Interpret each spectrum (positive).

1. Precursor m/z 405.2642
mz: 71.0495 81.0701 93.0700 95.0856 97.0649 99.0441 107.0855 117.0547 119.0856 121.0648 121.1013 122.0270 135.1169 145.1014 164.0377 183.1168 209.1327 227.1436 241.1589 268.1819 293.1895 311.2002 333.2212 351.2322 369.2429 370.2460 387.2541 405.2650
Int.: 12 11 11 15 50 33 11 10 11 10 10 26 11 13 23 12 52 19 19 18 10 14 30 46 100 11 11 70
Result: Composition C24H37O5+; not identified further. Likely class: Steroids and steroid derivatives. Confidence 1.00. Elutes at 3.9 min.
Fragment ions: 405.2650: precursor; 387.2541: C24H35O4+ (H2O lost); 369.2429: C24H33O3+ (2 H2O lost); 351.2322: C24H31O2+ (3 H2O lost); 333.2212: C24H29O+ (H8O4 lost); 311.2002: C21H27O2+ (C3H10O3 lost); 293.1895: C21H25O+ (C3H12O4 lost); 268.1819: C19H24O+•; 241.1589: C17H21O+ (C7H16O4 lost); 227.1436: C16H19O+ (C8H18O4 lost); 209.1327: C16H17+ (C8H20O5 lost); 183.1168: C14H15+; 145.1014: C11H13+; 135.1169: C10H15+; 121.1013: C9H13+; 121.0648: C8H9O+; 119.0856: C9H11+; 117.0547: C5H9O3+; 107.0855: C8H11+; 99.0441: C5H7O2+; 97.0649: C6H9O+; 95.0856: C7H11+; 93.0700: C7H9+; 81.0701: C6H9+; 71.0495: C4H7O+

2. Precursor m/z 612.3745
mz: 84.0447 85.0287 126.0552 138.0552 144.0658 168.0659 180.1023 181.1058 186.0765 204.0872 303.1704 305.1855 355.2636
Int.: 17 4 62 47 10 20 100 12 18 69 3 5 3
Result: Likely formula C32H53NO10 ([M+H]+, ion C32H54NO10+). Likely class: Steroids and steroid derivatives. Confidence 0.94. Elutes at 3.6 min.
Fragment ions: 204.0872: C8H14NO5+; 186.0765: C8H12NO4+; 180.1023: C10H14NO2+; 168.0659: C8H10NO3+; 144.0658: C6H10NO3+; 138.0552: C7H8NO2+; 126.0552: C6H8NO2+; 85.0287: C4H5O2+; 84.0447: C4H6NO+
Ranked candidates for C32H53NO10 [M+H]+: 0.17 CC(=O)NC1C(OC2CCC3(C)C(C2)C(O)C(O)C2C4CCC(C(C)CCC(=O)O)C4(C)CCC23)OC(CO)C(O)C1O; 0.11 CC(=O)NC1C(OC2CCC3(C)C(C2)CC(O)C2C3CC(O)C3(C)C(C(C)CCC(=O)O)CCC23)OC(CO)C(O)C1O; 0.06 CC(=O)NC1C(OC2C(O)C3C4CCC(C(C)CCC(=O)O)C4(C)CCC3C3(C)CCC(O)CC23)OC(CO)C(O)C1O (in silico); 0.66 something else

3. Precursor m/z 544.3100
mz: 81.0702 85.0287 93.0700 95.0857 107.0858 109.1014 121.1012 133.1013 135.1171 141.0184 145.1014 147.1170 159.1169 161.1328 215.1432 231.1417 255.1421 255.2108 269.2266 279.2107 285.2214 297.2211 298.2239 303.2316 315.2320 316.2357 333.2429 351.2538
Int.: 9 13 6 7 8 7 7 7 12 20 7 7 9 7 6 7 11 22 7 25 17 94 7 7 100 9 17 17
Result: Likely formula C27H42O10 ([M+NH4]+, ion C27H46NO10+). Likely class: Steroids and steroid derivatives. Confidence 0.91. Elutes at 3.6 min.
Fragment ions: 351.2538: C21H35O4+ (C6H11NO6 lost); 333.2429: C21H33O3+; 315.2320: C21H31O2+; 303.2316: C20H31O2+; 297.2211: C21H29O+; 285.2214: C20H29O+; 279.2107: C21H27+; 269.2266: C20H29+; 255.2108: C19H27+; 215.1432: C15H19O+; 161.1328: C12H17+; 159.1169: C12H15+; 147.1170: C11H15+; 145.1014: C11H13+; 141.0184: C6H5O4+; 135.1171: C10H15+; 133.1013: C10H13+; 121.1012: C9H13+; 109.1014: C8H13+; 107.0858: C8H11+; 95.0857: C7H11+; 93.0700: C7H9+; 85.0287: C4H5O2+; 81.0702: C6H9+

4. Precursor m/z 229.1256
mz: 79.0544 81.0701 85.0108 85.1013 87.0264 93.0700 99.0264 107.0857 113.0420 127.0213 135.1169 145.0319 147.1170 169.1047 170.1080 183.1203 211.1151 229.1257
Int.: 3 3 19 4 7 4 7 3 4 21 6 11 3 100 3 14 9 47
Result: Ion formula probably C12H21O2S+. Confidence 0.78. Elutes at 3.9 min.
Fragment ions: 229.1257: precursor; 211.1151: C12H19OS+ (H2O lost); 183.1203: C11H19S+ (CH2O2 lost); 169.1047: C10H17S+ (C2H4O2 lost); 145.0319: C6H9O2S+ (C6H12 lost); 135.1169: C10H15+ (C2H6O2S lost); 127.0213: C6H7OS+ (C6H14O lost); 113.0420: C6H9S+ (C6H12O2 lost); 99.0264: C5H7S+ (C7H14O2 lost); 93.0700: C7H9+ (C5H12O2S lost); 87.0264: C4H7S+ (C8H14O2 lost); 85.0108: C4H5S+ (C8H16O2 lost)

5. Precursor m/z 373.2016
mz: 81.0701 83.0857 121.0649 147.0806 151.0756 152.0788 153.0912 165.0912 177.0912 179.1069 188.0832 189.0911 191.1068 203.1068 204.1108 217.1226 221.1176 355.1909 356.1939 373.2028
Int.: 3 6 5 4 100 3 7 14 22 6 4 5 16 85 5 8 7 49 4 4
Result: Composition C22H29O5+; not identified further. Confidence 1.00. Elutes at 3.7 min.
Fragment ions: 373.2028: precursor; 355.1909: C22H27O4+ (H2O lost); 221.1176: C13H17O3+ (C9H12O2 lost); 217.1226: C14H17O2+ (C8H12O3 lost); 203.1068: C13H15O2+ (C9H14O3 lost); 191.1068: C12H15O2+ (C10H14O3 lost); 189.0911: C12H13O2+ (C10H16O3 lost); 179.1069: C11H15O2+ (C11H14O3 lost); 177.0912: C11H13O2+ (C11H16O3 lost); 165.0912: C10H13O2+; 153.0912: C9H13O2+; 151.0756: C9H11O2+; 121.0649: C8H9O+; 83.0857: C6H11+

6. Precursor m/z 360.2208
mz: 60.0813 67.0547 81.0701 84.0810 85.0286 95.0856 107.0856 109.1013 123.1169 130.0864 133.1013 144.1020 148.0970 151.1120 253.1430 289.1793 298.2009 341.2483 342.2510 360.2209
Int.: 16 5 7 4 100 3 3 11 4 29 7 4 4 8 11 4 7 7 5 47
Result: Ion formula probably C18H34NO4S+. Confidence 0.81. Elutes at 4.0 min.
Fragment ions: 360.2209: precursor; 298.2009: C16H28NO4+ (C2H6S lost); 253.1430: C14H21O4+ (C4H13NS lost); 151.1120: C10H15O+; 148.0970: C6H14NO3+; 144.1020: C7H14NO2+; 133.1013: C10H13+; 130.0864: C6H12NO2+; 123.1169: C9H15+; 109.1013: C8H13+; 85.0286: C4H5O2+; 84.0810: C5H10N+; 81.0701: C6H9+; 67.0547: C5H7+; 60.0813: C3H10N+

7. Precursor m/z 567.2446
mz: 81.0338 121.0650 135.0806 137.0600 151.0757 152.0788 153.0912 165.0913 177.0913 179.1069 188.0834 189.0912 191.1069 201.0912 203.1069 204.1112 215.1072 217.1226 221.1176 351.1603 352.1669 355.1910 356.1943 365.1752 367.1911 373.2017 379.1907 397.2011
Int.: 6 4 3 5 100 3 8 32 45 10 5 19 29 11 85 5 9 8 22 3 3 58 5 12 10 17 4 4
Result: Likely formula C28H38O12 ([M+H]+, ion C28H39O12+). Confidence 0.99. Elutes at 3.6 min.
Fragment ions: 373.2017: C22H29O5+ (C6H10O7 lost); 367.1911: C23H27O4+; 355.1910: C22H27O4+; 221.1176: C13H17O3+; 217.1226: C14H17O2+; 215.1072: C14H15O2+; 203.1069: C13H15O2+; 201.0912: C13H13O2+; 191.1069: C12H15O2+; 189.0912: C12H13O2+; 179.1069: C11H15O2+; 177.0913: C11H13O2+; 165.0913: C10H13O2+; 153.0912: C9H13O2+; 151.0757: C9H11O2+; 137.0600: C8H9O2+; 121.0650: C8H9O+; 81.0338: C5H5O+

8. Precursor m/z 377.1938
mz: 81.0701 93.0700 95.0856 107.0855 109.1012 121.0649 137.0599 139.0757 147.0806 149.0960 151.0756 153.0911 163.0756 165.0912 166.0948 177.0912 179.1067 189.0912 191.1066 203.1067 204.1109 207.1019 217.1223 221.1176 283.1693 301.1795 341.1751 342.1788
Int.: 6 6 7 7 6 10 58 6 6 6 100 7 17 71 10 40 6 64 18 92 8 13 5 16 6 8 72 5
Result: Likely formula C21H28O6 ([M+H]+, ion C21H29O6+). Likely class: Dibenzylbutane lignans. Confidence 0.99. Elutes at 3.8 min.
Fragment ions: 341.1751: C21H25O4+ (2 H2O lost); 301.1795: C19H25O3+ (C2H4O3 lost); 283.1693: C19H23O2+ (C2H6O4 lost); 221.1176: C13H17O3+ (C8H12O3 lost); 217.1223: C14H17O2+ (C7H12O4 lost); 207.1019: C12H15O3+ (C9H14O3 lost); 203.1067: C13H15O2+ (C8H14O4 lost); 191.1066: C12H15O2+ (C9H14O4 lost); 189.0912: C12H13O2+ (C9H16O4 lost); 179.1067: C11H15O2+ (C10H14O4 lost); 177.0912: C11H13O2+; 165.0912: C10H13O2+; 163.0756: C10H11O2+; 153.0911: C9H13O2+; 151.0756: C9H11O2+; 149.0960: C10H13O+; 147.0806: C10H11O+; 139.0757: C8H11O2+; 137.0599: C8H9O2+; 121.0649: C8H9O+; 109.1012: C8H13+; 107.0855: C8H11+; 95.0856: C7H11+; 93.0700: C7H9+; 81.0701: C6H9+

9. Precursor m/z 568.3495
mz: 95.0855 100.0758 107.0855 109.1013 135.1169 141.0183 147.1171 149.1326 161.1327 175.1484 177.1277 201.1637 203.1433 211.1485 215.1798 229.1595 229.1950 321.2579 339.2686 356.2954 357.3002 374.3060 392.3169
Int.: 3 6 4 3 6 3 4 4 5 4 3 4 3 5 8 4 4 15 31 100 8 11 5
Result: Level 3: related to the [M+H]+ ion of a known compound, CC(CCC(=O)O)C1CCC2C3CCC4CC(OC5OC(C(=O)O)C(O)C(O)C5O)CCC4(C)C3CC(O)C12C, with +HN -O (-0.9840 Da). So [M+H]+ of C30H49NO9. The formula is firmer than the structure. Elutes at 4.0 min.
Fragment ions: 356.2954: C24H38NO+; 339.2686: C24H35O+; 229.1950: C17H25+; 229.1595: C16H21O+; 215.1798: C16H23+; 211.1485: C16H19+; 201.1637: C15H21+; 175.1484: C13H19+; 161.1327: C12H17+; 149.1326: C11H17+; 147.1171: C11H15+; 141.0183: C6H5O4+; 135.1169: C10H15+; 109.1013: C8H13+; 107.0855: C8H11+; 95.0855: C7H11+

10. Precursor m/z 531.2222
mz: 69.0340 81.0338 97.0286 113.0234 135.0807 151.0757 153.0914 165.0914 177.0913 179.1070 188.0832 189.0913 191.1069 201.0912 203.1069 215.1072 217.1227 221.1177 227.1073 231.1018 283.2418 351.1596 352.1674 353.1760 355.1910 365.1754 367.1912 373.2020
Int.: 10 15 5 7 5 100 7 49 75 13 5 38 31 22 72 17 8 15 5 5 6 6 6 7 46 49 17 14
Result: Composition C28H35O10+; not identified further. Confidence 0.91. Elutes at 3.7 min.
Fragment ions: 373.2020: C22H29O5+ (C6H6O5 lost); 367.1912: C23H27O4+ (C5H8O6 lost); 365.1754: C23H25O4+ (C5H10O6 lost); 355.1910: C22H27O4+ (C6H8O6 lost); 353.1760: C22H25O4+ (C6H10O6 lost); 351.1596: C22H23O4+ (C6H12O6 lost); 283.2418: C21H31+; 231.1018: C14H15O3+; 227.1073: C15H15O2+; 221.1177: C13H17O3+; 217.1227: C14H17O2+; 215.1072: C14H15O2+; 203.1069: C13H15O2+; 201.0912: C13H13O2+; 191.1069: C12H15O2+; 189.0913: C12H13O2+; 179.1070: C11H15O2+; 177.0913: C11H13O2+; 165.0914: C10H13O2+; 153.0914: C9H13O2+; 151.0757: C9H11O2+; 135.0807: C9H11O+; 113.0234: C5H5O3+; 97.0286: C5H5O2+; 81.0338: C5H5O+; 69.0340: C4H5O+

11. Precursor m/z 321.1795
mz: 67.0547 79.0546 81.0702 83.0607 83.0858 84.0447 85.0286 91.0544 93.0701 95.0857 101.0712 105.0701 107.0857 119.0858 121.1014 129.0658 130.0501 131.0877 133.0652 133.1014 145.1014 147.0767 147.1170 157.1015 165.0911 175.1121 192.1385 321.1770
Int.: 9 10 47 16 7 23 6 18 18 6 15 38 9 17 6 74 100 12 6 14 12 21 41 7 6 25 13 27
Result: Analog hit: FA 10:3 amide of glutamine | [M+H]+ | delta +26.0157 | +C2H2. So [M+H]+ of C17H24N2O4. The scaffold is a hypothesis. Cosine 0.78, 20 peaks. Elutes at 3.6 min.
Fragment ions: 192.1385: C12H18NO+ (C5H7NO3 lost); 175.1121: C12H15O+ (C5H10N2O3 lost); 157.1015: C12H13+ (C5H12N2O4 lost); 147.1170: C11H15+ (C6H10N2O4 lost); 147.0767: C5H11N2O3+ (C12H14O lost); 145.1014: C11H13+ (C6H12N2O4 lost); 133.1014: C10H13+ (C7H12N2O4 lost); 133.0652: C9H9O+ (C8H16N2O3 lost); 130.0501: C5H8NO3+ (C12H17NO lost); 129.0658: C5H9N2O2+ (C12H16O2 lost); 121.1014: C9H13+; 119.0858: C9H11+; 107.0857: C8H11+; 105.0701: C8H9+; 101.0712: C4H9N2O+; 95.0857: C7H11+; 93.0701: C7H9+; 91.0544: C7H7+; 84.0447: C4H6NO+; 83.0607: C4H7N2+; 81.0702: C6H9+; 79.0546: C6H7+; 67.0547: C5H7+

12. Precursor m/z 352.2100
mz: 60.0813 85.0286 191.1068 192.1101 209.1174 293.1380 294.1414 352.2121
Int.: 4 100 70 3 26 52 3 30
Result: Composition C19H30NO5+; not identified further. Confidence 0.98. Elutes at 3.9 min.
Fragment ions: 352.2121: precursor; 293.1380: C16H21O5+ (C3H9N lost); 209.1174: C12H17O3+ (C7H13NO2 lost); 191.1068: C12H15O2+ (C7H15NO3 lost); 85.0286: C4H5O2+

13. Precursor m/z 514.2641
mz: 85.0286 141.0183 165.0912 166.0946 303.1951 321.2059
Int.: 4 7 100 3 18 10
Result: Likely formula C25H36O10 ([M+NH4]+, ion C25H40NO10+). Likely class: Organooxygen compounds. Confidence 0.98. Elutes at 3.8 min.
Fragment ions: 321.2059: C19H29O4+ (C6H11NO6 lost); 303.1951: C19H27O3+; 165.0912: C10H13O2+; 141.0183: C6H5O4+
Ranked candidates for C25H36O10 [M+NH4]+: 0.16 alpha-CMBHC glucuronide, Cc1c(C)c2c(c(C)c1OC1OC(C(=O)O)C(O)C(O)C1O)CCC(C)(CCCC(C)C(=O)O)O2; 0.84 something else

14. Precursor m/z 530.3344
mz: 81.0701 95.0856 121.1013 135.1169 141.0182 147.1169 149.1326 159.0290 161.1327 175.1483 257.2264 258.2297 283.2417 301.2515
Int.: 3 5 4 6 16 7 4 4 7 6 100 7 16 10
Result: Likely formula C27H44O9 ([M+NH4]+, ion C27H48NO9+). Likely class: Steroids and steroid derivatives. Confidence 0.94. Elutes at 3.8 min.
Fragment ions: 301.2515: C21H33O+; 283.2417: C21H31+; 257.2264: C19H29+; 175.1483: C13H19+; 161.1327: C12H17+; 147.1169: C11H15+; 141.0182: C6H5O4+; 135.1169: C10H15+; 95.0856: C7H11+
Ranked candidates for C27H44O9 [M+NH4]+: 0.36 Pregnanetriol 3a-O-b-glucuronide, CC(O)C1(O)CCC2C3CCC4CC(OC5OC(C(=O)O)C(O)C(O)C5O)CCC4(C)C3CCC21C; 0.07 CC(O)C1CCC2C3CC(OC4OC(C(=O)O)C(O)C(O)C4O)C4CC(O)CCC4(C)C3CCC12C; 0.06 CC(O)C1CCC2C3CC(O)C4CC(OC5OC(C(=O)O)C(O)C(O)C5O)CCC4(C)C3CCC12C; 0.04 CC12CCC(O)CC1CCC1C2CCC2(C)C(C(CO)OC3OC(C(=O)O)C(O)C(O)C3O)CCC12; 0.47 something else

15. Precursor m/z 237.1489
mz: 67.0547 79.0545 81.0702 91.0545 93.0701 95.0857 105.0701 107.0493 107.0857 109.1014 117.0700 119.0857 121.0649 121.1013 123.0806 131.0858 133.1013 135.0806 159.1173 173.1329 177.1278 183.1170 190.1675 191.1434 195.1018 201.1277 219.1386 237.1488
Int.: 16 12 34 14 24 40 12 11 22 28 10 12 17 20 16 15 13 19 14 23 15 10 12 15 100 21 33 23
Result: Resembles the [M+H-2H2O]+ spectrum of FA 18:2;O3 (m/z 293.2111); the precursor differs by -C4H8. That gives C14H21O3+. Treat the relationship as a lead only. Elutes at 3.6 min.
Fragment ions: 237.1488: precursor; 219.1386: C14H19O2+ (H2O lost); 201.1277: C14H17O+ (2 H2O lost); 191.1434: C13H19O+ (CH2O2 lost); 183.1170: C14H15+ (3 H2O lost); 173.1329: C13H17+ (CH2O2 + H2O lost); 159.1173: C12H15+ (C2H6O3 lost); 135.0806: C9H11O+ (C5H10O2 lost); 133.1013: C10H13+ (C4H8O3 lost); 131.0858: C10H11+ (C4H10O3 lost); 123.0806: C8H11O+ (C6H10O2 lost); 121.1013: C9H13+ (C5H8O3 lost); 121.0649: C8H9O+ (C6H12O2 lost); 119.0857: C9H11+ (C5H10O3 lost); 117.0700: C9H9+ (C5H12O3 lost); 109.1014: C8H13+ (C6H8O3 lost); 107.0857: C8H11+ (C6H10O3 lost); 107.0493: C7H7O+ (C7H14O2 lost); 105.0701: C8H9+ (C6H12O3 lost); 95.0857: C7H11+ (C7H10O3 lost); 93.0701: C7H9+ (C7H12O3 lost); 91.0545: C7H7+ (C7H14O3 lost); 81.0702: C6H9+ (C8H12O3 lost); 79.0545: C6H7+ (C8H14O3 lost); 67.0547: C5H7+ (C9H14O3 lost)

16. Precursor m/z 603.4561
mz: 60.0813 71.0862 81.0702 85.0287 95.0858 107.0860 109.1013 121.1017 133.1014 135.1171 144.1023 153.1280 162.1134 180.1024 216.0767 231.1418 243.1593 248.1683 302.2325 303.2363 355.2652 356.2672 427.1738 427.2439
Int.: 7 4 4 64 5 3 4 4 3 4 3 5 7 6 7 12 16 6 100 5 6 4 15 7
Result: Composition C32H63N2O8+; not identified further. Likely class: Fatty Acyls. Confidence 0.97. Elutes at 3.6 min.
Fragment ions: 302.2325: C16H32NO4+; 243.1593: C13H23O4+; 180.1024: C10H14NO2+; 162.1134: C7H16NO3+; 153.1280: C10H17O+; 135.1171: C10H15+; 95.0858: C7H11+; 85.0287: C4H5O2+; 81.0702: C6H9+; 71.0862: C5H11+; 60.0813: C3H10N+

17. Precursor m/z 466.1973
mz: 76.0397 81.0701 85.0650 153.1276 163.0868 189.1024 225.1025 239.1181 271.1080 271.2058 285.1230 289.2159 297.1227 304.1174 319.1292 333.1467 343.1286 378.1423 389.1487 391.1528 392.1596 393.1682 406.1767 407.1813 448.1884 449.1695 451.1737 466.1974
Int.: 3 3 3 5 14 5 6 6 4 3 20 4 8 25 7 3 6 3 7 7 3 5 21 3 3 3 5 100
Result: Likely formula C25H27N3O6 ([M+H]+, ion C25H28N3O6+). Likely class: Tetrapyrroles and derivatives. Confidence 0.95. Elutes at 3.8 min.
Fragment ions: 466.1974: precursor; 451.1737: C24H25N3O6+•; 449.1695: C25H25N2O6+ (NH3 lost); 448.1884: C25H26N3O5+ (H2O lost); 406.1767: C23H24N3O4+ (C2H4O2 lost); 392.1596: C22H22N3O4+ (C3H6O2 lost); 389.1487: C23H21N2O4+ (C2H7NO2 lost); 343.1286: C18H19N2O5+ (C7H9NO lost); 319.1292: C16H19N2O5+ (C9H9NO lost); 304.1174: C16H18NO5+ (C9H10N2O lost); 297.1227: C17H17N2O3+ (C8H11NO3 lost); 285.1230: C16H17N2O3+ (C9H11NO3 lost); 271.1080: C15H15N2O3+ (C10H13NO3 lost); 239.1181: C15H15N2O+; 225.1025: C14H13N2O+; 189.1024: C11H13N2O+; 163.0868: C9H11N2O+; 153.1276: C10H17O+; 85.0650: C5H9O+; 81.0701: C6H9+; 76.0397: C2H6NO2+
Ranked candidates for C25H27N3O6 [M+H]+: 0.29 Uroerythrin, C=CC1=C(C)C(=O)N=C1C=c1[nH]c(=Cc2[nH]c(O)c(C)c2CCC(=O)O)c(CCC(=O)O)c1C; 0.25 C=CC1=C(C)C(=Cc2[nH]c(C=C3NC(=O)C(C)=C3CCC(=O)O)c(CCC(=O)O)c2C)NC1=O; 0.46 something else

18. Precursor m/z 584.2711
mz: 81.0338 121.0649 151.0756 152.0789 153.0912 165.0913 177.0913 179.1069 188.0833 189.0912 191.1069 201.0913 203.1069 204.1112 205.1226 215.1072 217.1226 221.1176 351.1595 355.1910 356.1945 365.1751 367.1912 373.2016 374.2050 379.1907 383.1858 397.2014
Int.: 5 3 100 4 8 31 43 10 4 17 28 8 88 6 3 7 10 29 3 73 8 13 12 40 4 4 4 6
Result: Likely formula C28H38O12 ([M+NH4]+, ion C28H42NO12+). Likely class: Lignan glycosides. Confidence 0.99. Elutes at 3.6 min.
Fragment ions: 373.2016: C22H29O5+; 355.1910: C22H27O4+; 221.1176: C13H17O3+; 217.1226: C14H17O2+; 215.1072: C14H15O2+; 203.1069: C13H15O2+; 201.0913: C13H13O2+; 191.1069: C12H15O2+; 189.0912: C12H13O2+; 179.1069: C11H15O2+; 177.0913: C11H13O2+; 165.0913: C10H13O2+; 153.0912: C9H13O2+; 151.0756: C9H11O2+; 81.0338: C5H5O+

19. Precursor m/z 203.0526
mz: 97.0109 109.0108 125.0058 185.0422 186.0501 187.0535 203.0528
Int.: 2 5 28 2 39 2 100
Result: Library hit: Diphenylsulfoxide; C12H10OS; [M+H]+; O=S(c1ccccc1)c1ccccc1. A positional isomer or stereoisomer could give the same spectrum. Compound class: Benzene and substituted derivatives. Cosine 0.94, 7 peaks. Elutes at 3.6 min.
Fragment ions: 203.0528: precursor; 186.0501: C12H10S+•; 185.0422: C12H9S+ (H2O lost); 125.0058: C6H5OS+ (C6H6 lost); 109.0108: C6H5S+ (C6H6O lost); 97.0109: C5H5S+ (C7H6O lost)

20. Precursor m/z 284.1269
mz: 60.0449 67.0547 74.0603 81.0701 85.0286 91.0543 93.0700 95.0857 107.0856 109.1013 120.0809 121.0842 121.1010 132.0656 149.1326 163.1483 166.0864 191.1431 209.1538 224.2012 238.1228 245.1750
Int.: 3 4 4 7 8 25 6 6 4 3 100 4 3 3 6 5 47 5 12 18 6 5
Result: Level 3: C17H17NO3 | [M+H]+ | O=C(Cc1ccccc1)NC(Cc1ccccc1)C(=O)O or isomer. Compound class: Organic acids and derivatives > Carboxylic acids and derivatives. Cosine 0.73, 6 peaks. Elutes at 3.8 min.
Fragment ions: 238.1228: C16H16NO+ (CH2O2 lost); 166.0864: C9H12NO2+ (C8H6O lost); 120.0809: C8H10N+ (C9H8O3 lost); 93.0700: C7H9+ (C10H9NO3 lost); 91.0543: C7H7+ (C10H11NO3 lost)

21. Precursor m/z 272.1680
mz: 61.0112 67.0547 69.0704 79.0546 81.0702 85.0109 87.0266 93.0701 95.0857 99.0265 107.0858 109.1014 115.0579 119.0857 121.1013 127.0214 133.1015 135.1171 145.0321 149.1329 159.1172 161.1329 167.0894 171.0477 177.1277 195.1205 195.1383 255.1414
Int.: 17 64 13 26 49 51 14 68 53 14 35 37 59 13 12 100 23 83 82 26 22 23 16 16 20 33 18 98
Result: Composition C14H26NO2S+; not identified further. Confidence 0.93. Elutes at 3.6 min.
Fragment ions: 255.1414: C14H23O2S+ (NH3 lost); 195.1383: C12H19O2+ (C2H7NS lost); 195.1205: C12H19S+ (C2H7NO2 lost); 177.1277: C12H17O+ (C2H9NOS lost); 171.0477: C8H11O2S+ (C6H15N lost); 167.0894: C10H15S+ (C4H11NO2 lost); 161.1329: C12H17+ (C2H9NO2S lost); 159.1172: C12H15+ (C2H11NO2S lost); 149.1329: C11H17+ (C3H9NO2S lost); 145.0321: C6H9O2S+ (C8H17N lost); 135.1171: C10H15+ (C4H11NO2S lost); 133.1015: C10H13+ (C4H13NO2S lost); 127.0214: C6H7OS+ (C8H19NO lost); 121.1013: C9H13+ (C5H13NO2S lost); 119.0857: C9H11+ (C5H15NO2S lost); 115.0579: C6H11S+ (C8H15NO2 lost); 109.1014: C8H13+ (C6H13NO2S lost); 107.0858: C8H11+ (C6H15NO2S lost); 99.0265: C5H7S+ (C9H19NO2 lost); 95.0857: C7H11+ (C7H15NO2S lost); 93.0701: C7H9+ (C7H17NO2S lost); 87.0266: C4H7S+ (C10H19NO2 lost); 85.0109: C4H5S+ (C10H21NO2 lost); 81.0702: C6H9+ (C8H17NO2S lost); 79.0546: C6H7+ (C8H19NO2S lost); 69.0704: C5H9+; 67.0547: C5H7+; 61.0112: C2H5S+

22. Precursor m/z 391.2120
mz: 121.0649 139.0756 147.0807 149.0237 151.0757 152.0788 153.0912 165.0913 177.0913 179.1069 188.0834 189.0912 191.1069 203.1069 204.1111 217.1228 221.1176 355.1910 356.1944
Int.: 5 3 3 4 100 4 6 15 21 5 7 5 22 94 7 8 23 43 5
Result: Composition C22H31O6+; not identified further. Confidence 0.97. Elutes at 3.6 min.
Fragment ions: 355.1910: C22H27O4+ (2 H2O lost); 221.1176: C13H17O3+ (C9H14O3 lost); 217.1228: C14H17O2+ (C8H14O4 lost); 203.1069: C13H15O2+ (C9H16O4 lost); 191.1069: C12H15O2+; 189.0912: C12H13O2+; 179.1069: C11H15O2+; 177.0913: C11H13O2+; 165.0913: C10H13O2+; 153.0912: C9H13O2+; 151.0757: C9H11O2+; 149.0237: C8H5O3+; 121.0649: C8H9O+

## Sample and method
Organism or sample type: Homo sapiens
Mass spectrometer: Q Exactive
Preparation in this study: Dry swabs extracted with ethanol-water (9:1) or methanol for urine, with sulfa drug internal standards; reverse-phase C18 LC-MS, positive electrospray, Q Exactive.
Method: C18 positive ESI, Q Exactive
Extract: methanol
Clinical group: healthy
Material: urine
Project: Amerindians UrbanizationGradient
